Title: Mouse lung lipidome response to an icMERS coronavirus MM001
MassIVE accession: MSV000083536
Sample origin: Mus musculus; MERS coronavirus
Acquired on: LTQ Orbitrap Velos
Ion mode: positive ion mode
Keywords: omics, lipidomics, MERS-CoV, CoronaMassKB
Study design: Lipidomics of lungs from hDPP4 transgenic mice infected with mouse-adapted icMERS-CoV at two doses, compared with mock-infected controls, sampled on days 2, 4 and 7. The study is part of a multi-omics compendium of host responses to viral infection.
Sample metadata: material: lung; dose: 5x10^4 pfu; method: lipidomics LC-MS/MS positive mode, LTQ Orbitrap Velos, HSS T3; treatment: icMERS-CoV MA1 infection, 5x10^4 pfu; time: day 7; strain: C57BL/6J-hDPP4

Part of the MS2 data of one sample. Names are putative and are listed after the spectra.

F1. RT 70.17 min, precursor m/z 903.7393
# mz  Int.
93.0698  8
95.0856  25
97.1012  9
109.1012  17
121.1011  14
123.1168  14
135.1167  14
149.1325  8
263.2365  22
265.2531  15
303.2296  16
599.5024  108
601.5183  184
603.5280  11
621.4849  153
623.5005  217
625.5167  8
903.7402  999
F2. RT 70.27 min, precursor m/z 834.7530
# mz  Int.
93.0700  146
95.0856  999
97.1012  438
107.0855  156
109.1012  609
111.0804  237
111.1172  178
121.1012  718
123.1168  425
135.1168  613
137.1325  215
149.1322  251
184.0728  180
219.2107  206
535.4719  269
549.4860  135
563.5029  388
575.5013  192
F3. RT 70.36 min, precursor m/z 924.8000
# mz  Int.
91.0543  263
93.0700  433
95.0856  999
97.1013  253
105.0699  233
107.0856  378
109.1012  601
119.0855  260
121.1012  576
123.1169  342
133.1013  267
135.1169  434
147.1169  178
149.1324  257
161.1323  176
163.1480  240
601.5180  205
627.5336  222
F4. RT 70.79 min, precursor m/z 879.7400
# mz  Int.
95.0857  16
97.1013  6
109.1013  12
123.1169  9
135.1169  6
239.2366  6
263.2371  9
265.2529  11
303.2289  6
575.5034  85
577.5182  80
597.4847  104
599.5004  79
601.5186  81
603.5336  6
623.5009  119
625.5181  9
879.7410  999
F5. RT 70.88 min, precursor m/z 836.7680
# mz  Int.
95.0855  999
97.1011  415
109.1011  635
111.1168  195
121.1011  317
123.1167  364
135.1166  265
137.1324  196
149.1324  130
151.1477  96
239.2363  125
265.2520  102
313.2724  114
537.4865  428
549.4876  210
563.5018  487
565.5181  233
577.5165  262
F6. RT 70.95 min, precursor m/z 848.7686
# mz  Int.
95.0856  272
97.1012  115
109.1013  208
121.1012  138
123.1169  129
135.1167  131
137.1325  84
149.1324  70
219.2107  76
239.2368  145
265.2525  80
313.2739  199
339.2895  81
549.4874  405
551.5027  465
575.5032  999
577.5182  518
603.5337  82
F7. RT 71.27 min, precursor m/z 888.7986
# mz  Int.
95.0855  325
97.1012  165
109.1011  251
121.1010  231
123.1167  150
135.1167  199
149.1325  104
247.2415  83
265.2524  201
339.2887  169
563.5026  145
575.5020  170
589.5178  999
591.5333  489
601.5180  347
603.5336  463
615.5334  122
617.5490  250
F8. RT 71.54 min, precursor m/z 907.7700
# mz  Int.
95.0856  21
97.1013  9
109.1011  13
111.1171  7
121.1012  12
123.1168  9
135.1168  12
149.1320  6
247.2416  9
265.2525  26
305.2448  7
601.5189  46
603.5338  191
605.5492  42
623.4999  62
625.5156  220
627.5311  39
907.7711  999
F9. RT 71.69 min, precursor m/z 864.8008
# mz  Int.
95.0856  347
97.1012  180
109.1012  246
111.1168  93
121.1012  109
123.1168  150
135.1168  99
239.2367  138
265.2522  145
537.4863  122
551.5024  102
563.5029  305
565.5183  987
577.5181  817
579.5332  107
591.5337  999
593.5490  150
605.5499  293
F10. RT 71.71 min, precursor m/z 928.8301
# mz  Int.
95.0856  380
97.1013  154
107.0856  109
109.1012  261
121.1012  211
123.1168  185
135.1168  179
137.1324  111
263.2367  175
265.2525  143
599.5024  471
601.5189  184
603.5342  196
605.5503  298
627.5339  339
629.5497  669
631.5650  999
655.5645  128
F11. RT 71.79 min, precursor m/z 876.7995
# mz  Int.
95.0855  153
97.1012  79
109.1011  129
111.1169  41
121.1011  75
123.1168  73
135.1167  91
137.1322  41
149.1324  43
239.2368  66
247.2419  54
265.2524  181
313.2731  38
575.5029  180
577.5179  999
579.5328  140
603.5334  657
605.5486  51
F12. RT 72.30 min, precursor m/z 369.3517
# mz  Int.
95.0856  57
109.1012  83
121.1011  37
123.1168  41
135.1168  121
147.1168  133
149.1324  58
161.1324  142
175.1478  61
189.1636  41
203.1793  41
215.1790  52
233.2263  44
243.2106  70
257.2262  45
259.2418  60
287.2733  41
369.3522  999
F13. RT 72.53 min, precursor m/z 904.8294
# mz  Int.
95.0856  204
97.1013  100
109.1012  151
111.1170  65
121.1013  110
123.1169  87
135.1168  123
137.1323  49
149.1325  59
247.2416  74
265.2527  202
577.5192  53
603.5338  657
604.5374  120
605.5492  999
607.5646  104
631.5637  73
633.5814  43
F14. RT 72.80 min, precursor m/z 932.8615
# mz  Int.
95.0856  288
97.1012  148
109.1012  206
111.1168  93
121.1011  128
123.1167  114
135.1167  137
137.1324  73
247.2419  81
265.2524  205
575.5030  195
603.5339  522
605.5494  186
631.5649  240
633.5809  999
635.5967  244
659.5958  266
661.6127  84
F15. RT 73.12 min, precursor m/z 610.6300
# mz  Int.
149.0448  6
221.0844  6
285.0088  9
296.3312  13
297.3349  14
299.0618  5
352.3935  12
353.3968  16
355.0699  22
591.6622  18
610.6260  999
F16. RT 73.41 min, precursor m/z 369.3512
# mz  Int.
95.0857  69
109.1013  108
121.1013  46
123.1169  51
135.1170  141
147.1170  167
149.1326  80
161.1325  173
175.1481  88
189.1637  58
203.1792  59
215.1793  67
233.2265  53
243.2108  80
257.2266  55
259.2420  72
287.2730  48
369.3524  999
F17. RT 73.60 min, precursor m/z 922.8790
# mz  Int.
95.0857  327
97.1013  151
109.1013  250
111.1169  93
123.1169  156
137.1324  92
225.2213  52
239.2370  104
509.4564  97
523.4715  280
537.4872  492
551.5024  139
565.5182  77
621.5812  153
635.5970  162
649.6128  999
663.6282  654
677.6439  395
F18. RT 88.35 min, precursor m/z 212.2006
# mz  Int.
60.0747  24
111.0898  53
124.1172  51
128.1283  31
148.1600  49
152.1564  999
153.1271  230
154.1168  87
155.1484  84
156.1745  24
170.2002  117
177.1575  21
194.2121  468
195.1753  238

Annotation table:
F1 (903.7393): Ion C57H100NaO6+, likely [M+Na]+ of C57H100O6; structure open. Likely class: Glycerolipids.
Fragment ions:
  95.0856 = C7H11+
  97.1012 = C7H13+
  109.1012 = C8H13+
  121.1011 = C9H13+
  123.1168 = C9H15+
  135.1167 = C10H15+
  263.2365 = C18H31O+
  265.2531 = C18H33O+
  303.2296 = C18H32NaO2+
  903.7402 = C57H100NaO6+ precursor
F2 (834.7530): triacylglycerol; TG 49:2; C52H96O6; [M+NH4]+. Sum composition; the individual chains are not resolved.
Fragment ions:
  93.0700 = C7H9+
  95.0856 = C7H11+
  97.1012 = C7H13+
  107.0855 = C8H11+
  109.1012 = C8H13+
  111.0804 = C7H11O+
  111.1172 = C8H15+
  121.1012 = C9H13+
  123.1168 = C9H15+
  135.1168 = C10H15+
  137.1325 = C10H17+
  149.1322 = C11H17+
  219.2107 = C16H27+
  535.4719 = C34H63O4+
  549.4860 = C35H65O4+
  563.5029 = C36H67O4+
  575.5013 = C37H67O4+
F3 (924.8000): Level 3: TG 56:6 | C59H102O6 | [M+NH4]+. Only the total of carbons and double bonds is known.
Fragment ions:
  91.0543 = C7H7+
  93.0700 = C7H9+
  95.0856 = C7H11+
  97.1013 = C7H13+
  105.0699 = C8H9+
  107.0856 = C8H11+
  109.1012 = C8H13+
  119.0855 = C9H11+
  121.1012 = C9H13+
  123.1169 = C9H15+
  133.1013 = C10H13+
  135.1169 = C10H15+
  147.1169 = C11H15+
  149.1324 = C11H17+
  161.1323 = C12H17+
  163.1480 = C12H19+
  601.5180 = C39H69O4+
  627.5336 = C41H71O4+
F4 (879.7400): Ion C55H100NaO6+, likely [M+Na]+ of C55H100O6; structure open. Likely class: Glycerolipids.
Fragment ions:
  95.0857 = C7H11+
  97.1013 = C7H13+
  109.1013 = C8H13+
  123.1169 = C9H15+
  135.1169 = C10H15+
  239.2366 = C16H31O+
  263.2371 = C18H31O+
  265.2529 = C18H33O+
  303.2289 = C18H32NaO2+
  623.5009 = C39H68NaO4+
  879.7410 = C55H100NaO6+ precursor
F5 (836.7680): triacylglycerol; TG 49:1; C52H98O6; [M+NH4]+.
Fragment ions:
  95.0855 = C7H11+
  97.1011 = C7H13+
  109.1011 = C8H13+
  111.1168 = C8H15+
  121.1011 = C9H13+
  123.1167 = C9H15+
  135.1166 = C10H15+
  137.1324 = C10H17+
  149.1324 = C11H17+
  151.1477 = C11H19+
  239.2363 = C16H31O+
  265.2520 = C18H33O+
  313.2724 = C19H37O3+
  537.4865 = C34H65O4+
  549.4876 = C35H65O4+
  563.5018 = C36H67O4+
  565.5181 = C36H69O4+
  577.5165 = C37H69O4+
F6 (848.7686): triacylglycerol; TG 50:2; C53H98O6; [M+NH4]+.
Fragment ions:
  95.0856 = C7H11+
  97.1012 = C7H13+
  109.1013 = C8H13+
  121.1012 = C9H13+
  123.1169 = C9H15+
  135.1167 = C10H15+
  137.1325 = C10H17+
  149.1324 = C11H17+
  219.2107 = C16H27+
  239.2368 = C16H31O+
  265.2525 = C18H33O+
  313.2739 = C19H37O3+
  339.2895 = C21H39O3+
  549.4874 = C35H65O4+
  551.5027 = C35H67O4+
  575.5032 = C37H67O4+
  577.5182 = C37H69O4+
  603.5337 = C39H71O4+
F7 (888.7986): [M+NH4]+ of TG 53:3, C56H102O6 (rule-based lipid annotation). Sum composition; the individual chains are not resolved.
Fragment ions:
  95.0855 = C7H11+
  97.1012 = C7H13+
  109.1011 = C8H13+
  121.1010 = C9H13+
  123.1167 = C9H15+
  135.1167 = C10H15+
  149.1325 = C11H17+
  247.2415 = C18H31+
  265.2524 = C18H33O+
  339.2887 = C21H39O3+
  563.5026 = C36H67O4+
  575.5020 = C37H67O4+
  589.5178 = C38H69O4+
  591.5333 = C38H71O4+
  601.5180 = C39H69O4+
  603.5336 = C39H71O4+
  615.5334 = C40H71O4+
  617.5490 = C40H73O4+
F8 (907.7700): Ion C57H104NaO6+, likely [M+Na]+ of C57H104O6; structure open. Likely class: Glycerolipids.
Fragment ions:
  95.0856 = C7H11+
  97.1013 = C7H13+
  109.1011 = C8H13+
  121.1012 = C9H13+
  123.1168 = C9H15+
  135.1168 = C10H15+
  265.2525 = C18H33O+
  623.4999 = C39H68NaO4+
  907.7711 = C57H104NaO6+ precursor
F9 (864.8008): [M+NH4]+ of TG 51:1, C54H102O6 (rule-based lipid annotation). Sum composition; the individual chains are not resolved.
Fragment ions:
  95.0856 = C7H11+
  97.1012 = C7H13+
  109.1012 = C8H13+
  111.1168 = C8H15+
  121.1012 = C9H13+
  123.1168 = C9H15+
  135.1168 = C10H15+
  239.2367 = C16H31O+
  265.2522 = C18H33O+
  537.4863 = C34H65O4+
  551.5024 = C35H67O4+
  563.5029 = C36H67O4+
  565.5183 = C36H69O4+
  577.5181 = C37H69O4+
  579.5332 = C37H71O4+
  591.5337 = C38H71O4+
  593.5490 = C38H73O4+
  605.5499 = C39H73O4+
F10 (928.8301): Level 3: TG 56:4 | C59H106O6 | [M+NH4]+. Sum composition; the individual chains are not resolved.
Fragment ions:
  95.0856 = C7H11+
  97.1013 = C7H13+
  107.0856 = C8H11+
  109.1012 = C8H13+
  121.1012 = C9H13+
  123.1168 = C9H15+
  135.1168 = C10H15+
  137.1324 = C10H17+
  263.2367 = C18H31O+
  265.2525 = C18H33O+
  599.5024 = C39H67O4+
  601.5189 = C39H69O4+
  603.5342 = C39H71O4+
  605.5503 = C39H73O4+
  627.5339 = C41H71O4+
  629.5497 = C41H73O4+
  631.5650 = C41H75O4+
  655.5645 = C43H75O4+
F11 (876.7995): triacylglycerol; TG 52:2; C55H102O6; [M+NH4]+. Sum composition; the individual chains are not resolved.
Fragment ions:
  95.0855 = C7H11+
  97.1012 = C7H13+
  109.1011 = C8H13+
  111.1169 = C8H15+
  121.1011 = C9H13+
  123.1168 = C9H15+
  135.1167 = C10H15+
  137.1322 = C10H17+
  149.1324 = C11H17+
  239.2368 = C16H31O+
  247.2419 = C18H31+
  265.2524 = C18H33O+
  575.5029 = C37H67O4+
  577.5179 = C37H69O4+
  579.5328 = C37H71O4+
  603.5334 = C39H71O4+
  605.5486 = C39H73O4+
F12 (369.3517): The ion is C27H45+. Likely class: Steroids and steroid derivatives.
Fragment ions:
  95.0856 = C7H11+
  109.1012 = C8H13+
  121.1011 = C9H13+
  123.1168 = C9H15+
  135.1168 = C10H15+
  147.1168 = C11H15+
  149.1324 = C11H17+
  161.1324 = C12H17+
  175.1478 = C13H19+
  189.1636 = C14H21+
  203.1793 = C15H23+
  215.1790 = C16H23+
  233.2263 = C17H29+
  243.2106 = C18H27+
  257.2262 = C19H29+
  259.2418 = C19H31+
  287.2733 = C21H35+ (C6H10 lost)
  369.3522 = C27H45+ precursor
F13 (904.8294): [M+NH4]+ of TG 54:2, C57H106O6 (rule-based lipid annotation). Sum composition; the individual chains are not resolved.
Fragment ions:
  95.0856 = C7H11+
  97.1013 = C7H13+
  109.1012 = C8H13+
  111.1170 = C8H15+
  121.1013 = C9H13+
  123.1169 = C9H15+
  135.1168 = C10H15+
  137.1323 = C10H17+
  149.1325 = C11H17+
  247.2416 = C18H31+
  265.2527 = C18H33O+
  577.5192 = C37H69O4+
  603.5338 = C39H71O4+
  605.5492 = C39H73O4+
  607.5646 = C39H75O4+
  631.5637 = C41H75O4+
  633.5814 = C41H77O4+
F14 (932.8615): [M+NH4]+ of TG 56:2, C59H110O6 (rule-based lipid annotation). Only the total of carbons and double bonds is known.
Fragment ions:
  95.0856 = C7H11+
  97.1012 = C7H13+
  109.1012 = C8H13+
  111.1168 = C8H15+
  121.1011 = C9H13+
  123.1167 = C9H15+
  135.1167 = C10H15+
  137.1324 = C10H17+
  247.2419 = C18H31+
  265.2524 = C18H33O+
  575.5030 = C37H67O4+
  603.5339 = C39H71O4+
  605.5494 = C39H73O4+
  631.5649 = C41H75O4+
  633.5809 = C41H77O4+
  635.5967 = C41H79O4+
  659.5958 = C43H79O4+
  661.6127 = C43H81O4+
F15 (610.6300): No annotation.
F16 (369.3512): The ion is C27H45+. Likely class: Steroids and steroid derivatives.
Fragment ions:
  95.0857 = C7H11+
  109.1013 = C8H13+
  121.1013 = C9H13+
  123.1169 = C9H15+
  135.1170 = C10H15+
  147.1170 = C11H15+
  149.1326 = C11H17+
  161.1325 = C12H17+
  175.1481 = C13H19+
  189.1637 = C14H21+
  203.1792 = C15H23+
  215.1793 = C16H23+
  233.2265 = C17H29+
  243.2108 = C18H27+
  257.2266 = C19H29+
  259.2420 = C19H31+
  287.2730 = C21H35+ (C6H10 lost)
  369.3524 = C27H45+ precursor
F17 (922.8790): Level 3: TG 55:0 | C58H112O6 | [M+NH4]+.
Fragment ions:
  95.0857 = C7H11+
  97.1013 = C7H13+
  109.1013 = C8H13+
  111.1169 = C8H15+
  123.1169 = C9H15+
  137.1324 = C10H17+
  225.2213 = C15H29O+
  239.2370 = C16H31O+
  509.4564 = C32H61O4+
  523.4715 = C33H63O4+
  537.4872 = C34H65O4+
  551.5024 = C35H67O4+
  565.5182 = C36H69O4+
  621.5812 = C40H77O4+
  635.5970 = C41H79O4+
  649.6128 = C42H81O4+
  663.6282 = C43H83O4+
  677.6439 = C44H85O4+
F18 (212.2006): The ion is C13H26NO+.
Fragment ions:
  153.1271 = C10H17O+ (C3H9N lost)
  195.1753 = C13H23O+ (NH3 lost)
